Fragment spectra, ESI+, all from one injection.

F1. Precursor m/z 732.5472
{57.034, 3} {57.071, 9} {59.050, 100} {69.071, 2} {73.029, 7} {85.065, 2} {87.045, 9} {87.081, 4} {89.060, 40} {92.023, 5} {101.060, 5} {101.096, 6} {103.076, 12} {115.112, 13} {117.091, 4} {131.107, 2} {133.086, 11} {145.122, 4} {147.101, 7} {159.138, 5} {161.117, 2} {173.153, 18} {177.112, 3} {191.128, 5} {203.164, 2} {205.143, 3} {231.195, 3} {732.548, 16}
C36H78NO13+; most likely C36H74O13 as [M+NH4]+. No structure assigned. (p = 0.92). Observed at 2.7 min.
Peak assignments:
  732.548 C36H78NO13+ precursor
  191.128 C9H19O4+
  173.153 C10H21O2+
  159.138 C9H19O2+
  147.101 C7H15O3+
  145.122 C8H17O2+
  133.086 C6H13O3+
  117.091 C6H13O2+
  115.112 C7H15O+
  103.076 C5H11O2+
  101.096 C6H13O+
  101.060 C5H9O2+
  89.060 C4H9O2+
  87.045 C4H7O2+
  73.029 C3H5O2+
  59.050 C3H7O+
  57.071 C4H9+

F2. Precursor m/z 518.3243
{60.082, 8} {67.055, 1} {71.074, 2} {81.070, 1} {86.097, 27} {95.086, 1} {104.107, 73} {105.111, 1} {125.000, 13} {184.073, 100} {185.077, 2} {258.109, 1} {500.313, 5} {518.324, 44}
LPC 18:3, C26H48NO7P, [M+H]+; lysophosphatidylcholine by its class-specific fragments. Observed at 2.8 min.
Peak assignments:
  518.324 C26H49NO7P+ precursor
  184.073 C5H15NO4P+
  125.000 C2H6O4P+
  104.107 C5H14NO+
  86.097 C5H12N+
  60.082 C3H10N+

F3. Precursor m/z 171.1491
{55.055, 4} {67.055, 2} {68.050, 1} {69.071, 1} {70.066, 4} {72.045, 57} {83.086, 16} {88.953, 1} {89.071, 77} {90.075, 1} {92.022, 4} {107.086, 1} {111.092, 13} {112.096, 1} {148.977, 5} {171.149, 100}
C9H19N2O+; most likely C9H18N2O as [M+H]+. No structure assigned. (p = 0.92). Observed at 2.5 min.
Peak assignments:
  171.149 C9H19N2O+ precursor
  111.092 C6H11N2+ (C3H8O lost)
  89.071 C3H9N2O+ (C6H10 lost)
  83.086 C6H11+ (C3H8N2O lost)
  72.045 C3H6NO+ (C6H13N lost)
  70.066 C4H8N+ (C5H11NO lost)
  55.055 C4H7+ (C5H12N2O lost)
Ranked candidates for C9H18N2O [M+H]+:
  3-Cyclohexyl-1,1-dimethylurea, CN(C)C(=O)NC1CCCCC1: 0.28
  not listed: 0.72

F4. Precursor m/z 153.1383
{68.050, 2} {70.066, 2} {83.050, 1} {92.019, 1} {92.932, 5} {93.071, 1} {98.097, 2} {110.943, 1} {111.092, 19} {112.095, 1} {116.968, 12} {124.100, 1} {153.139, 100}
The ion is C9H17N2+. (p = 0.99). Observed at 3.1 min.
Peak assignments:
  153.139 C9H17N2+ precursor
  111.092 C6H11N2+ (C3H6 lost)
  98.097 C6H12N+ (C3H5N lost)
  93.071 C7H9+ (C2H8N2 lost)
  70.066 C4H8N+ (C5H9N lost)
  68.050 C4H6N+ (C5H11N lost)

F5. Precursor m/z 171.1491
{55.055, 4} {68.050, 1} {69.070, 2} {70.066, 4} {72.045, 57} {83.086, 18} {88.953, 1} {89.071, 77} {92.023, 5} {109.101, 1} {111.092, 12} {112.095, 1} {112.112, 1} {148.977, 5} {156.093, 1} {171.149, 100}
C9H19N2O+; most likely C9H18N2O as [M+H]+. No structure assigned. (p = 0.92). Observed at 2.7 min.
Peak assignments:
  171.149 C9H19N2O+ precursor
  111.092 C6H11N2+ (C3H8O lost)
  89.071 C3H9N2O+ (C6H10 lost)
  83.086 C6H11+ (C3H8N2O lost)
  72.045 C3H6NO+ (C6H13N lost)
  70.066 C4H8N+ (C5H11NO lost)
  55.055 C4H7+ (C5H12N2O lost)
Ranked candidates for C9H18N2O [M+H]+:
  3-Cyclohexyl-1,1-dimethylurea, CN(C)C(=O)NC1CCCCC1: 0.28
  not listed: 0.72

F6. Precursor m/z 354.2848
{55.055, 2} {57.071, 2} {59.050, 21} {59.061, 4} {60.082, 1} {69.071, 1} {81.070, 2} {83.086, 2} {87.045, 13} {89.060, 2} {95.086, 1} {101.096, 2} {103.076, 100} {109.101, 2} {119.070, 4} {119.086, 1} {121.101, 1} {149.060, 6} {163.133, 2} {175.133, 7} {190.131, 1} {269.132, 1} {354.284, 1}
C17H40NO6+; most likely C17H36O6 as [M+NH4]+. No structure assigned. (p = 0.94). Observed at 2.6 min.
Peak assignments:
  354.284 C17H40NO6+ precursor
  175.133 C9H19O3+ (C8H21NO3 lost)
  103.076 C5H11O2+
  87.045 C4H7O2+
  59.050 C3H7O+
Ranked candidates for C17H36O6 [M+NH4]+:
  CCCCOCCOCCOCOCCOCCOCCCC: 0.42
  not listed: 0.58

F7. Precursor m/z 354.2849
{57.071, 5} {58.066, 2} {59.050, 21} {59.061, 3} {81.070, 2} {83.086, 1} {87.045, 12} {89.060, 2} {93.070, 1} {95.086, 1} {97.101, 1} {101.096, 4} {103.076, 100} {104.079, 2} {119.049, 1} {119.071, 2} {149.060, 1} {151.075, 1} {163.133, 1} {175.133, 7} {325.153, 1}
C17H40NO6+; most likely C17H36O6 as [M+NH4]+. No structure assigned. (p = 0.94). Observed at 2.8 min.
Peak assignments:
  175.133 C9H19O3+ (C8H21NO3 lost)
  103.076 C5H11O2+
  87.045 C4H7O2+
  59.050 C3H7O+
  57.071 C4H9+
Ranked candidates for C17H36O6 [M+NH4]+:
  CCCCOCCOCCOCOCCOCCOCCCC: 0.42
  not listed: 0.58

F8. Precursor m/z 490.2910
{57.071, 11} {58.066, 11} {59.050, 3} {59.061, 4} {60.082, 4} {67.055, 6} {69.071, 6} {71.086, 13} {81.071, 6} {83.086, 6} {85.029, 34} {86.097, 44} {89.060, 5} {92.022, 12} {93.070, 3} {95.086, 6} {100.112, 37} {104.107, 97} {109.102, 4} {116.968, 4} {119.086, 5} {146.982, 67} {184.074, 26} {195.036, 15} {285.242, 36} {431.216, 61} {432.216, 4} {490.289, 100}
Lipid LPC 14:0 (C22H46NO7P, [M+Na]+); chains and positions are not fixed. (p = 0.91). Observed at 2.8 min.
Peak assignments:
  490.289 C22H46NNaO7P+ precursor
  285.242 C17H33O3+
  146.982 C2H5NaO4P+
  119.086 C9H11+
  104.107 C5H14NO+
  100.112 C6H14N+
  95.086 C7H11+
  89.060 C4H9O2+
  86.097 C5H12N+
  85.029 C4H5O2+
  83.086 C6H11+
  81.071 C6H9+
  71.086 C5H11+
  69.071 C5H9+
  67.055 C5H7+
  58.066 C3H8N+
  57.071 C4H9+

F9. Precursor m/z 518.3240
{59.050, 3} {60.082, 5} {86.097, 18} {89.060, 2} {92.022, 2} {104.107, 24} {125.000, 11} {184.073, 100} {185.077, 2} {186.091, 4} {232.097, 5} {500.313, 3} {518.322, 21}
Fragments are those of a lysophosphatidylcholine. Mass fits LPC 18:3, C26H48NO7P, as [M+H]+. Observed at 2.6 min.
Peak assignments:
  518.322 C26H49NO7P+ precursor
  232.097 C13H14NO3+
  186.091 C12H12NO+
  184.073 C5H15NO4P+
  125.000 C2H6O4P+
  104.107 C5H14NO+
  86.097 C5H12N+
  60.082 C3H10N+

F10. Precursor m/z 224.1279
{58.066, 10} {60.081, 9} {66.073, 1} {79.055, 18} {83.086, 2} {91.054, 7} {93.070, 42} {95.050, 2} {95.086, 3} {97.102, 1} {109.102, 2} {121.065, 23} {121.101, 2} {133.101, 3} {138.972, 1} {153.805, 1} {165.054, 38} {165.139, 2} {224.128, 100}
The ion is C12H18NO3+. (p = 1.00). Observed at 2.7 min.
Peak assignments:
  224.128 C12H18NO3+ precursor
  165.054 C9H9O3+ (C3H9N lost)
  133.101 C10H13+ (C2H5NO3 lost)
  121.101 C9H13+ (C3H5NO3 lost)
  121.065 C8H9O+ (C4H9NO2 lost)
  95.086 C7H11+ (C5H7NO3 lost)
  95.050 C6H7O+ (C6H11NO2 lost)
  93.070 C7H9+ (C5H9NO3 lost)
  91.054 C7H7+ (C5H11NO3 lost)
  83.086 C6H11+ (C6H7NO3 lost)
  79.055 C6H7+ (C6H11NO3 lost)
  60.081 C3H10N+ (C9H8O3 lost)
  58.066 C3H8N+ (C9H10O3 lost)
Ranked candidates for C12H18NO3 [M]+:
  tyrosine betaine, C[N+](C)(C)C(Cc1ccc(O)cc1)C(=O)O: 0.10
  C[N+](C)(C)CC(OC(=O)O)c1ccccc1 (in silico): 0.05
  not listed: 0.85

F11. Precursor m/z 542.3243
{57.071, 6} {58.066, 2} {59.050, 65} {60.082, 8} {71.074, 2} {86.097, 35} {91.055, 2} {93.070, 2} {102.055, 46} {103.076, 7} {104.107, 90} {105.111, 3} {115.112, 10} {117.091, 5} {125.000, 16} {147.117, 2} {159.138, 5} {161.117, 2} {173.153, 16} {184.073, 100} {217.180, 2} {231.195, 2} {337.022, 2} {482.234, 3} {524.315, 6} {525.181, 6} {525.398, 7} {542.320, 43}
[M+H]+ of LPC 20:5, C28H48NO7P (rule-based lipid annotation). Observed at 2.8 min.
Peak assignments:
  542.320 C28H49NO7P+ precursor
  524.315 C28H47NO6P+ (H2O lost)
  184.073 C5H15NO4P+
  173.153 C10H21O2+
  159.138 C9H19O2+
  125.000 C2H6O4P+
  117.091 C6H13O2+
  115.112 C7H15O+
  104.107 C5H14NO+
  103.076 C5H11O2+
  102.055 C4H8NO2+
  86.097 C5H12N+
  60.082 C3H10N+
  59.050 C3H7O+
  57.071 C4H9+

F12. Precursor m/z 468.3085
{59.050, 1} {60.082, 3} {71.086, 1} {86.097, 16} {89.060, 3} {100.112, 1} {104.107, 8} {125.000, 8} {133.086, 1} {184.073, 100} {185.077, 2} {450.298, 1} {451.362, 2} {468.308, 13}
[M+H]+ of LPC 14:0, C22H46NO7P (rule-based lipid annotation). Observed at 2.7 min.
Peak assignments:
  468.308 C22H47NO7P+ precursor
  184.073 C5H15NO4P+
  125.000 C2H6O4P+
  104.107 C5H14NO+
  86.097 C5H12N+

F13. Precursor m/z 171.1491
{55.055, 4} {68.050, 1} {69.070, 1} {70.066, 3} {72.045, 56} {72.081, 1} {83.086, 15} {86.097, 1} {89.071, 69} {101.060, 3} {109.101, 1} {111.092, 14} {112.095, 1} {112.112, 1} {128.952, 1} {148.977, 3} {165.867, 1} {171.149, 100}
C9H19N2O+; most likely C9H18N2O as [M+H]+. No structure assigned. (p = 0.92). Observed at 3.0 min.
Peak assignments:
  171.149 C9H19N2O+ precursor
  111.092 C6H11N2+ (C3H8O lost)
  89.071 C3H9N2O+ (C6H10 lost)
  83.086 C6H11+ (C3H8N2O lost)
  72.045 C3H6NO+ (C6H13N lost)
  70.066 C4H8N+ (C5H11NO lost)
  55.055 C4H7+ (C5H12N2O lost)
Ranked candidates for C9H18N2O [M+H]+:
  3-Cyclohexyl-1,1-dimethylurea, CN(C)C(=O)NC1CCCCC1: 0.28
  not listed: 0.72

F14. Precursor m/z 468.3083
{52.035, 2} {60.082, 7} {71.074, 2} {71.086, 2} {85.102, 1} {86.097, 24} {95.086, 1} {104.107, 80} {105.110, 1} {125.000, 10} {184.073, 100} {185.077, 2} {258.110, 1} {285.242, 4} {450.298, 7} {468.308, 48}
Level 3: LPC 14:0 | C22H46NO7P | [M+H]+. Observed at 2.9 min.
Peak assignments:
  468.308 C22H47NO7P+ precursor
  450.298 C22H45NO6P+ (H2O lost)
  184.073 C5H15NO4P+
  125.000 C2H6O4P+
  104.107 C5H14NO+
  86.097 C5H12N+
  60.082 C3H10N+

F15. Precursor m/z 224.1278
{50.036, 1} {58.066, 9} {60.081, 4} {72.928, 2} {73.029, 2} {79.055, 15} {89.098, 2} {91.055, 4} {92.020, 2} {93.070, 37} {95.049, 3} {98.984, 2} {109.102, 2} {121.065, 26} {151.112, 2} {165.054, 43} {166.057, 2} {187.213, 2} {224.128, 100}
The ion is C12H18NO3+. (p = 1.00). Observed at 3.1 min.
Peak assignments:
  224.128 C12H18NO3+ precursor
  165.054 C9H9O3+ (C3H9N lost)
  151.112 C10H15O+ (C2H3NO2 lost)
  121.065 C8H9O+ (C4H9NO2 lost)
  109.102 C8H13+ (C4H5NO3 lost)
  95.049 C6H7O+ (C6H11NO2 lost)
  93.070 C7H9+ (C5H9NO3 lost)
  91.055 C7H7+ (C5H11NO3 lost)
  79.055 C6H7+ (C6H11NO3 lost)
  60.081 C3H10N+ (C9H8O3 lost)
  58.066 C3H8N+ (C9H10O3 lost)
Ranked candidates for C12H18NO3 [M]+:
  tyrosine betaine, C[N+](C)(C)C(Cc1ccc(O)cc1)C(=O)O: 0.10
  C[N+](C)(C)CC(OC(=O)O)c1ccccc1 (in silico): 0.05
  not listed: 0.85

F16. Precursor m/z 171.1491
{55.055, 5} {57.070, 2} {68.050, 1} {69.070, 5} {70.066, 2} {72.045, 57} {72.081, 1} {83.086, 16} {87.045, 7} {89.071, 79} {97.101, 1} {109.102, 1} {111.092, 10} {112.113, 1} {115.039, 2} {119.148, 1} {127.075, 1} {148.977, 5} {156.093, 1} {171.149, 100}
C9H19N2O+; most likely C9H18N2O as [M+H]+. No structure assigned. (p = 0.91). Observed at 2.8 min.
Peak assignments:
  171.149 C9H19N2O+ precursor
  111.092 C6H11N2+ (C3H8O lost)
  89.071 C3H9N2O+ (C6H10 lost)
  83.086 C6H11+ (C3H8N2O lost)
  72.045 C3H6NO+ (C6H13N lost)
  69.070 C5H9+ (C4H10N2O lost)
  55.055 C4H7+ (C5H12N2O lost)
Ranked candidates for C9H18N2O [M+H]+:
  3-Cyclohexyl-1,1-dimethylurea, CN(C)C(=O)NC1CCCCC1: 0.28
  not listed: 0.72

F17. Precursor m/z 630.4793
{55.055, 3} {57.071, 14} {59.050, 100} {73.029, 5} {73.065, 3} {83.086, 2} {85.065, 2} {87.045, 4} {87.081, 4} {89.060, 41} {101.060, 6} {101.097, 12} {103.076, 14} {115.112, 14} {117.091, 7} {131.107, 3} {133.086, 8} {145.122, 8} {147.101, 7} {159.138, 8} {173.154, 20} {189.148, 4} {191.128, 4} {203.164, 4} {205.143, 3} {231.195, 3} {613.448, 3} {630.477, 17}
C31H68NO11+; most likely C31H64O11 as [M+NH4]+. No structure assigned. Likely class: Organooxygen compounds. (p = 0.94). Observed at 2.6 min.
Peak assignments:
  630.477 C31H68NO11+ precursor
  173.154 C10H21O2+
  159.138 C9H19O2+
  147.101 C7H15O3+
  145.122 C8H17O2+
  133.086 C6H13O3+
  117.091 C6H13O2+
  115.112 C7H15O+
  103.076 C5H11O2+
  101.097 C6H13O+
  101.060 C5H9O2+
  89.060 C4H9O2+
  87.081 C5H11O+
  87.045 C4H7O2+
  73.029 C3H5O2+
  59.050 C3H7O+
  57.071 C4H9+

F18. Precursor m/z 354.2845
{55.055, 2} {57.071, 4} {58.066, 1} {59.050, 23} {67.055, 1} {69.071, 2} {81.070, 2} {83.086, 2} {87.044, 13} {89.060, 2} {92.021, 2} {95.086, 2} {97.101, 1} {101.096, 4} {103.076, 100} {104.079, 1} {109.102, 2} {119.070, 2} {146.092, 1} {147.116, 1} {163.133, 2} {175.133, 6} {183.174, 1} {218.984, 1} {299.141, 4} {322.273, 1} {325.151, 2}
C17H40NO6+; most likely C17H36O6 as [M+NH4]+. No structure assigned. (p = 0.94). Observed at 3.1 min.
Peak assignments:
  175.133 C9H19O3+ (C8H21NO3 lost)
  103.076 C5H11O2+
  87.044 C4H7O2+
  59.050 C3H7O+
  57.071 C4H9+
Ranked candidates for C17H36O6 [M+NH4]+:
  CCCCOCCOCCOCOCCOCCOCCCC: 0.42
  not listed: 0.58

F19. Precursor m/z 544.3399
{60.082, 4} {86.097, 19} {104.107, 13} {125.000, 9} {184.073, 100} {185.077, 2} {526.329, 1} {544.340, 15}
Fragments are those of a lysophosphatidylcholine. Mass fits LPC 20:4, C28H50NO7P, as [M+H]+. The chain is known only by its carbons and double bonds. Observed at 3.1 min.
Peak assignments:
  544.340 C28H51NO7P+ precursor
  184.073 C5H15NO4P+
  125.000 C2H6O4P+
  104.107 C5H14NO+
  86.097 C5H12N+

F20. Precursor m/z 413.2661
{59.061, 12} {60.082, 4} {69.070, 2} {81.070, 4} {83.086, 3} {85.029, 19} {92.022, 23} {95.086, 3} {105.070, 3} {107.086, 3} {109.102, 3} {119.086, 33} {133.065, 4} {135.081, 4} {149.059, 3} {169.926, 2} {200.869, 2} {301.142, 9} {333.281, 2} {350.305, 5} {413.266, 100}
C24H38NaO4+; most likely C24H38O4 as [M+Na]+. No structure assigned. (p = 0.94). Observed at 2.6 min.
Peak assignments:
  413.266 C24H38NaO4+ precursor
  301.142 C16H22NaO4+ (C8H16 lost)
  135.081 C9H11O+
  133.065 C9H9O+
  119.086 C9H11+
  109.102 C8H13+
  107.086 C8H11+
  105.070 C8H9+
  95.086 C7H11+
  85.029 C4H5O2+
  83.086 C6H11+
  81.070 C6H9+
  69.070 C5H9+
Ranked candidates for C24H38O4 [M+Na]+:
  Bis(2-ethylhexyl) terephthalate, CCCCC(CC)COC(=O)c1ccc(C(=O)OCC(CC)CCCC)cc1: 0.30
  bis(2-ethylhexyl) benzene-1,3-dicarboxylate, CCCCC(CC)COC(=O)c1cccc(C(=O)OCC(CC)CCCC)c1: 0.14
  dioctyl benzene-1,4-dicarboxylate, CCCCCCCCOC(=O)c1ccc(C(=O)OCCCCCCCC)cc1: 0.12
  Dioctyl Phthalate, CCCCCCCCOC(=O)c1ccccc1C(=O)OCCCCCCCC: 0.10
  Diisooctyl phthalate, CC(C)CCCCCOC(=O)c1ccccc1C(=O)OCCCCCC(C)C: 0.08
  not listed: 0.26

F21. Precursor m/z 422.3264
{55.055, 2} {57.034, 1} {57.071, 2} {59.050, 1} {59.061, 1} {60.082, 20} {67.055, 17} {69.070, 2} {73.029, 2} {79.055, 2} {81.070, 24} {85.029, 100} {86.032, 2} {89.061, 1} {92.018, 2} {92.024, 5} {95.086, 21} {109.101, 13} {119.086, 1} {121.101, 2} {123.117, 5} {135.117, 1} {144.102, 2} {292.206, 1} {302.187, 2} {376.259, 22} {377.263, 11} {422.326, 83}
The ion is C25H44NO4+. (p = 1.00). Observed at 2.7 min.
Peak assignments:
  422.326 C25H44NO4+ precursor
  123.117 C9H15+
  109.101 C8H13+
  95.086 C7H11+
  85.029 C4H5O2+
  81.070 C6H9+
  67.055 C5H7+
  60.082 C3H10N+

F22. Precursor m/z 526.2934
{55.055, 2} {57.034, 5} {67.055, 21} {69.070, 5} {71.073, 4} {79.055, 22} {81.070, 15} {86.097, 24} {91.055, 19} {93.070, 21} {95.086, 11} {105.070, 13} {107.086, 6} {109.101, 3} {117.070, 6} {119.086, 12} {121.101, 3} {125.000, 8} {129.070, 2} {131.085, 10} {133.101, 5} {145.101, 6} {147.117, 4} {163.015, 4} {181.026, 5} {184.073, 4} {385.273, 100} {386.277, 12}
[M+H]+ of LPE 22:6, C27H44NO7P (rule-based lipid annotation). Observed at 3.0 min.
Peak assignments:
  181.026 C5H10O5P+
  147.117 C11H15+
  145.101 C11H13+
  133.101 C10H13+
  131.085 C10H11+
  119.086 C9H11+
  117.070 C9H9+
  107.086 C8H11+
  105.070 C8H9+
  95.086 C7H11+
  93.070 C7H9+
  91.055 C7H7+
  81.070 C6H9+
  79.055 C6H7+
  69.070 C5H9+
  67.055 C5H7+
  57.034 C3H5O+

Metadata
Source: Homo sapiens
Instrument: Q-Exactive MS
Study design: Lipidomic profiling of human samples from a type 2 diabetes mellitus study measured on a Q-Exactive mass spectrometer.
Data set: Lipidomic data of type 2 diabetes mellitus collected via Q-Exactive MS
